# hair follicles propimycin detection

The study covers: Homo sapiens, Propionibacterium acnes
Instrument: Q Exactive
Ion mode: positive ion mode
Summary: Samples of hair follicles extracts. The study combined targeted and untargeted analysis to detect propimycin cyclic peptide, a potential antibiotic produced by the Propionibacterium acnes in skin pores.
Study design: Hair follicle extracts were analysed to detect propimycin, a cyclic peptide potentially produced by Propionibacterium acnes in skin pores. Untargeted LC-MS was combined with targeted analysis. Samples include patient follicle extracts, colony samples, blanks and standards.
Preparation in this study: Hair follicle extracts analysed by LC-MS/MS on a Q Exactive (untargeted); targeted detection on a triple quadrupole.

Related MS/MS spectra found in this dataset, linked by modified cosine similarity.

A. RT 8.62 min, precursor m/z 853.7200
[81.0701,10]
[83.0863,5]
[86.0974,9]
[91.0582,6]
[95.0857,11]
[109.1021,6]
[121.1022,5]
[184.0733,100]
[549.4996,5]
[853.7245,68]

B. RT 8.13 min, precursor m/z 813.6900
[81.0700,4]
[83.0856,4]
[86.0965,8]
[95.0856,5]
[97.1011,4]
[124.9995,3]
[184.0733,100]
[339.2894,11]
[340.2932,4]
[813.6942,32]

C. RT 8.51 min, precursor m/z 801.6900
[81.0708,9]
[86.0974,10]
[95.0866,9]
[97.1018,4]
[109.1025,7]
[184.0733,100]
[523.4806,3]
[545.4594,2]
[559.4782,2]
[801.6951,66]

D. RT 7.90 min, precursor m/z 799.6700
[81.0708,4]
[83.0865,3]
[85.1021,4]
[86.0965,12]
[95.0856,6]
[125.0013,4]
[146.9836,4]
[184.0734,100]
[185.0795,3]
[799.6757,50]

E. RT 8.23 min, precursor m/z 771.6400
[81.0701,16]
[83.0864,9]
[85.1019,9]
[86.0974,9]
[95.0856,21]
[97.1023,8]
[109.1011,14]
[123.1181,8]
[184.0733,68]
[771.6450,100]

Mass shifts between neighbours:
B - C: 12.0000 (+C)
A - B: 40.0300 (+C3H4)
C - D: 2.0200 (+H2)
C - E: 30.0500 (+C2H6)

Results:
B: Peaks explained: 184.0733 C5H15NO4P+, 95.0856 C7H11+, 86.0965 C5H12N+. sphingomyelin; SM 42:2;O2; C47H93N2O6P; [M+H]+.
C: [M+H]+ of SM 41:1;O2, C46H93N2O6P (rule-based lipid annotation).
A: Level 4: C50H98N2O6P+.
D: [M+H]+ of SM 41:2;O2, C46H91N2O6P. Confidence 0.94.
E: SM 39:2;O2, C44H87N2O6P, [M+H]+; sphingomyelin by its class-specific fragments.
